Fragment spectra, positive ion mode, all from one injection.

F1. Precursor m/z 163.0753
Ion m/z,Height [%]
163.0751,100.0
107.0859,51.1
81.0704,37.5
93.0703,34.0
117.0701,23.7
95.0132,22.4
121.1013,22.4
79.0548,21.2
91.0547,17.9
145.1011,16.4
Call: The ion is C10H11O2+. Eluted at 9.6 min.
Peak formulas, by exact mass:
- 79.0548 C6H7+ loss of C4H4O2
- 81.0704 C6H9+ loss of C4H2O2
- 91.0547 C7H7+ loss of C3H4O2
- 93.0703 C7H9+ loss of C3H2O2
- 95.0132 C5H3O2+ loss of C5H8
- 107.0859 C8H11+ loss of C2O2
- 117.0701 C9H9+ loss of CH2O2
- 163.0751 C10H11O2+ (precursor)

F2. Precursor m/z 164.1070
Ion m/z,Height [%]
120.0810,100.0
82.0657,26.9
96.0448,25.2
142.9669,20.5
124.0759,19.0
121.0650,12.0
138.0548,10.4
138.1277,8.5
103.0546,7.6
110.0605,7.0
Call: The ion is C10H14NO+. Eluted at 9.8 min.
Peak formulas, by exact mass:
- 82.0657 C5H8N+ loss of C5H6O
- 96.0448 C5H6NO+ loss of C5H8
- 103.0546 C8H7+ loss of C2H7NO
- 110.0605 C6H8NO+ loss of C4H6
- 120.0810 C8H10N+ loss of C2H4O
- 121.0650 C8H9O+ loss of C2H5N
- 124.0759 C7H10NO+ loss of C3H4

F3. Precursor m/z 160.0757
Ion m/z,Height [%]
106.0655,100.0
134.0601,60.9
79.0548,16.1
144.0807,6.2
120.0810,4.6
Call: The ion is C10H10NO+. Eluted at 9.9 min.
Peak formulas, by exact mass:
- 79.0548 C6H7+ loss of C4H3NO
- 106.0655 C7H8N+ loss of C3H2O
- 134.0601 C8H8NO+ loss of C2H2

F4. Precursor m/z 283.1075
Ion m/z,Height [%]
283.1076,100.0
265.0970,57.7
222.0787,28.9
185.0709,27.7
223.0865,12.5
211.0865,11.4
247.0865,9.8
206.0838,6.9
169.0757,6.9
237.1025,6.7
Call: Likely formula C16H14N2O3 ([M+H]+, ion C16H15N2O3+). Eluted at 9.9 min.
Chance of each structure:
- 3,4,5-trihydroxy-1-(9H-pyrido[3,4-b]indol-1-yl)pentan-1-one, O=C(CC(O)C(O)CO)c1nccc2c1[nH]c1ccccc12 as [M+H-H2O]+ 5%
- O=C(CO)CCC(=O)c1nccc2c1[nH]c1ccccc12 as [M+H]+ (in silico) 4%
- OC12COC(Cc3nccc4c3[nH]c3ccccc34)C1O2 as [M+H]+ 4%
- something else 87%
Peak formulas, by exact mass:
- 169.0757 C11H9N2+
- 185.0709 C11H9N2O+ loss of C5H6O2
- 206.0838 C14H10N2+•
- 211.0865 C13H11N2O+ loss of C3H4O2
- 222.0787 C14H10N2O+•
- 223.0865 C14H11N2O+ loss of C2H4O2
- 237.1025 C15H13N2O+ loss of CH2O2
- 247.0865 C16H11N2O+ loss of 2 H2O
- 265.0970 C16H13N2O2+ loss of H2O
- 283.1076 C16H15N2O3+ (precursor)

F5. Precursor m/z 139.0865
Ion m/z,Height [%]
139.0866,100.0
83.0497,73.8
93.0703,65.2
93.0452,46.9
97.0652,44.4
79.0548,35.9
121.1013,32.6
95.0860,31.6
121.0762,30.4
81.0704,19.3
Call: The ion is C7H11N2O+. Eluted at 10.0 min.
Peak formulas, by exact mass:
- 79.0548 C6H7+ loss of CH4N2O
- 81.0704 C6H9+ loss of CH2N2O
- 83.0497 C5H7O+ loss of C2H4N2
- 93.0452 C5H5N2+ loss of C2H6O
- 97.0652 C6H9O+ loss of CH2N2
- 121.0762 C7H9N2+ loss of H2O
- 139.0866 C7H11N2O+ (precursor)

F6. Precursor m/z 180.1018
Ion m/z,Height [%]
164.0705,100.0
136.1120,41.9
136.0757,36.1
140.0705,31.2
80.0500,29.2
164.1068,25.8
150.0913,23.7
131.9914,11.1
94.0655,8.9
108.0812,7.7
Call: The ion is C10H14NO2+. Eluted at 10.1 min.
Peak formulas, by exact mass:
- 80.0500 C5H6N+
- 94.0655 C6H8N+ loss of C4H6O2
- 108.0812 C7H10N+ loss of C3H4O2
- 136.0757 C8H10NO+ loss of C2H4O
- 136.1120 C9H14N+ loss of CO2
- 140.0705 C7H10NO2+ loss of C3H4
- 150.0913 C9H12NO+ loss of CH2O
- 164.0705 C9H10NO2+ loss of CH4

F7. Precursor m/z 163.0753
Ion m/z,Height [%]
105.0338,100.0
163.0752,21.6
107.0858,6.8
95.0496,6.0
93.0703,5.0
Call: The ion is C10H11O2+. Eluted at 10.1 min.
Peak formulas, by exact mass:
- 93.0703 C7H9+ loss of C3H2O2
- 95.0496 C6H7O+ loss of C4H4O
- 105.0338 C7H5O+ loss of C3H6O
- 107.0858 C8H11+ loss of C2O2
- 163.0752 C10H11O2+ (precursor)

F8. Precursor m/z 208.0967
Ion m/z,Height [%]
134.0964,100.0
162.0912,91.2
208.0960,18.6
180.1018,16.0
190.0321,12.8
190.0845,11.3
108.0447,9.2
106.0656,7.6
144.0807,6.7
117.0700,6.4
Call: The ion is C11H14NO3+. Eluted at 10.1 min.
Chance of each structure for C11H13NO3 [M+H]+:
- CC(C)C1C(=O)OCc2ccc(C=O)n21 13%
- something else 87%
Peak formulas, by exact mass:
- 106.0656 C7H8N+
- 108.0447 C6H6NO+
- 117.0700 C9H9+ loss of C2H5NO3
- 134.0964 C9H12N+ loss of C2H2O3
- 144.0807 C10H10N+ loss of CH2O2 + H2O
- 162.0912 C10H12NO+ loss of CH2O2
- 180.1018 C10H14NO2+ loss of CO
- 208.0960 C11H14NO3+ (precursor)

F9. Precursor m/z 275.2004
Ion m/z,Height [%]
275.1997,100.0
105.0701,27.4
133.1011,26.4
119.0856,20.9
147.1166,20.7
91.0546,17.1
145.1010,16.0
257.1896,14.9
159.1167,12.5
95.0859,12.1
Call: The ion is C18H27O2+. Class: Fatty Acyls. Eluted at 10.2 min.
Peak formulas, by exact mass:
- 91.0546 C7H7+
- 95.0859 C7H11+
- 105.0701 C8H9+
- 119.0856 C9H11+
- 133.1011 C10H13+
- 145.1010 C11H13+
- 147.1166 C11H15+
- 159.1167 C12H15+
- 257.1896 C18H25O+ loss of H2O
- 275.1997 C18H27O2+ (precursor)

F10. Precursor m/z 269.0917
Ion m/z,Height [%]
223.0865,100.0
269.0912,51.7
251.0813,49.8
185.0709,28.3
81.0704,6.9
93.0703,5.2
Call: Likely formula C15H12N2O3 ([M+H]+, ion C15H13N2O3+). Eluted at 10.2 min.
Chance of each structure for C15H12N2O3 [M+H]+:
- 4-oxo-4-(9H-pyrido[3,4-b]indol-1-yl)butanoic acid, O=C(O)CCC(=O)c1nccc2c1[nH]c1ccccc12 43%
- 4-oxo-4-(9H-pyrido[2,3-b]indol-6-yl)butanoic acid, O=C(O)CCC(=O)c1ccc2[nH]c3ncccc3c2c1 5%
- something else 52%
Peak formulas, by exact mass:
- 93.0703 C7H9+
- 185.0709 C11H9N2O+ loss of C4H4O2
- 223.0865 C14H11N2O+ loss of CH2O2
- 251.0813 C15H11N2O2+ loss of H2O
- 269.0912 C15H13N2O3+ (precursor)

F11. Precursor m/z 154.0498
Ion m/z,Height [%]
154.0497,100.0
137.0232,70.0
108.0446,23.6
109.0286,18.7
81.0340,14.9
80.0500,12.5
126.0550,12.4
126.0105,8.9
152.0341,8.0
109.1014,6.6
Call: Likely formula C7H7NO3 ([M+H]+, ion C7H8NO3+). Eluted at 10.2 min.
Peak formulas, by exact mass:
- 80.0500 C5H6N+ loss of C2H2O3
- 81.0340 C5H5O+ loss of C2H3NO2
- 108.0446 C6H6NO+ loss of CH2O2
- 109.0286 C6H5O2+ loss of CH3NO
- 126.0550 C6H8NO2+ loss of CO
- 137.0232 C7H5O3+ loss of NH3
- 154.0497 C7H8NO3+ (precursor)

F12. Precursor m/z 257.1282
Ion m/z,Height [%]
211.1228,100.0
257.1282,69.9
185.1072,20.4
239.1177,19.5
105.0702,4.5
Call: The ion is C15H17N2O2+. Eluted at 10.2 min.
Peak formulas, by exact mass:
- 105.0702 C8H9+
- 185.1072 C12H13N2+ loss of C3H4O2
- 211.1228 C14H15N2+ loss of CH2O2
- 239.1177 C15H15N2O+ loss of H2O
- 257.1282 C15H17N2O2+ (precursor)

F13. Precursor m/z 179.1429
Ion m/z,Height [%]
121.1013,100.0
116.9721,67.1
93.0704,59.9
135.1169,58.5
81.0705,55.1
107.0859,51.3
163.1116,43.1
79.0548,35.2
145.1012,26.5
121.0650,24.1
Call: The ion is C12H19O+. Eluted at 10.6 min.
Peak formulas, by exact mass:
- 79.0548 C6H7+
- 81.0705 C6H9+ loss of C6H10O
- 93.0704 C7H9+ loss of C5H10O
- 107.0859 C8H11+ loss of C4H8O
- 121.0650 C8H9O+ loss of C4H10
- 121.1013 C9H13+ loss of C3H6O
- 135.1169 C10H15+ loss of C2H4O
- 145.1012 C11H13+ loss of CH6O
- 163.1116 C11H15O+ loss of CH4

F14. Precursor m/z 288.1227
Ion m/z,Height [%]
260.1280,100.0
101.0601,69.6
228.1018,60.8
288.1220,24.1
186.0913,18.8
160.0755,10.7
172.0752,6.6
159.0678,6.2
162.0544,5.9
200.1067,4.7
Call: The ion is C16H18NO4+. Eluted at 10.6 min.
Peak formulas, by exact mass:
- 101.0601 C5H9O2+
- 160.0755 C10H10NO+
- 162.0544 C9H8NO2+
- 172.0752 C11H10NO+
- 186.0913 C12H12NO+
- 200.1067 C13H14NO+ loss of C3H4O3
- 228.1018 C14H14NO2+ loss of C2H4O2
- 260.1280 C15H18NO3+ loss of CO
- 288.1220 C16H18NO4+ (precursor)

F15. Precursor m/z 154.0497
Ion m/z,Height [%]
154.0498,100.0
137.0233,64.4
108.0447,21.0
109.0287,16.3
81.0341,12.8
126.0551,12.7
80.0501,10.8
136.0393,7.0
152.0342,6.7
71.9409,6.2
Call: Likely formula C7H7NO3 ([M+H]+, ion C7H8NO3+). Eluted at 10.6 min.
Peak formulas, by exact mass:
- 80.0501 C5H6N+ loss of C2H2O3
- 81.0341 C5H5O+ loss of C2H3NO2
- 108.0447 C6H6NO+ loss of CH2O2
- 109.0287 C6H5O2+ loss of CH3NO
- 126.0551 C6H8NO2+ loss of CO
- 136.0393 C7H6NO2+ loss of H2O
- 137.0233 C7H5O3+ loss of NH3
- 154.0498 C7H8NO3+ (precursor)

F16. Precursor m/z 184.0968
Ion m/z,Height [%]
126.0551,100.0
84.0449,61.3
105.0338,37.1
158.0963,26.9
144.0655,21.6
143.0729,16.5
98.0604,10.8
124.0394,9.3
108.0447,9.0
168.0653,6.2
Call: The ion is C9H14NO3+. Eluted at 10.7 min.
Peak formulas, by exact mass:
- 84.0449 C4H6NO+
- 98.0604 C5H8NO+ loss of C4H6O2
- 105.0338 C7H5O+ loss of C2H9NO2
- 108.0447 C6H6NO+ loss of C3H8O2
- 124.0394 C6H6NO2+ loss of C3H8O
- 126.0551 C6H8NO2+ loss of C3H6O
- 144.0655 C6H10NO3+ loss of C3H4
- 168.0653 C8H10NO3+ loss of CH4

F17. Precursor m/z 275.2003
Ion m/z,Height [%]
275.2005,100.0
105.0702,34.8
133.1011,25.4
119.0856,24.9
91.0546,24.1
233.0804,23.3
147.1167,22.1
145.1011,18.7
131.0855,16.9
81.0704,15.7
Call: The ion is C18H27O2+. Eluted at 10.7 min.
Peak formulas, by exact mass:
- 81.0704 C6H9+
- 91.0546 C7H7+
- 105.0702 C8H9+
- 119.0856 C9H11+
- 131.0855 C10H11+
- 133.1011 C10H13+
- 145.1011 C11H13+
- 147.1167 C11H15+
- 275.2005 C18H27O2+ (precursor)

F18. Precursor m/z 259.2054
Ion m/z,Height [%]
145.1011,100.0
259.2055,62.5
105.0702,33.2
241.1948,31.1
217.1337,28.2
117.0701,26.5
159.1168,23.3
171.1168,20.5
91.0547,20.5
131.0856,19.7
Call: The ion is C18H27O+. Eluted at 10.7 min.
Peak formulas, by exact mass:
- 91.0547 C7H7+
- 105.0702 C8H9+
- 117.0701 C9H9+
- 131.0856 C10H11+
- 145.1011 C11H13+
- 159.1168 C12H15+
- 171.1168 C13H15+ loss of C5H12O
- 241.1948 C18H25+ loss of H2O
- 259.2055 C18H27O+ (precursor)

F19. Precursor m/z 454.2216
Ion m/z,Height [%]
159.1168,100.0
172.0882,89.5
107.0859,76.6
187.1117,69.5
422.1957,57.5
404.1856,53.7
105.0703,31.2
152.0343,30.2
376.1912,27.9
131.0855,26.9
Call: The ion is C26H32NO6+. Eluted at 10.8 min.
Peak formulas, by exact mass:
- 105.0703 C8H9+
- 107.0859 C8H11+
- 131.0855 C10H11+
- 152.0343 C7H6NO3+
- 159.1168 C12H15+
- 172.0882 C12H12O+•
- 187.1117 C13H15O+
- 376.1912 C24H26NO3+ loss of C2H6O3
- 404.1856 C25H26NO4+ loss of CH6O2
- 422.1957 C25H28NO5+ loss of CH4O

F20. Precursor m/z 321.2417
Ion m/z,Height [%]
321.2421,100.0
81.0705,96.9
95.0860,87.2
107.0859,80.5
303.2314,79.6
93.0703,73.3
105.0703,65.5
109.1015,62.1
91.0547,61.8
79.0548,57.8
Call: The ion is C20H33O3+. Eluted at 10.9 min.
Peak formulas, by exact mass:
- 79.0548 C6H7+
- 81.0705 C6H9+
- 91.0547 C7H7+
- 93.0703 C7H9+
- 95.0860 C7H11+
- 105.0703 C8H9+
- 107.0859 C8H11+
- 109.1015 C8H13+
- 303.2314 C20H31O2+ loss of H2O
- 321.2421 C20H33O3+ (precursor)

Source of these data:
Acquired on: Q Exactive
Study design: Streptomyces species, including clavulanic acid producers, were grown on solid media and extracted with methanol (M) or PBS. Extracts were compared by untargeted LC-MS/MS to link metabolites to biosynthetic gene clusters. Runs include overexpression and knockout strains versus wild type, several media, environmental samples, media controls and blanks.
This injection: run type: medium control; extract: methanol; medium: YMS
Project: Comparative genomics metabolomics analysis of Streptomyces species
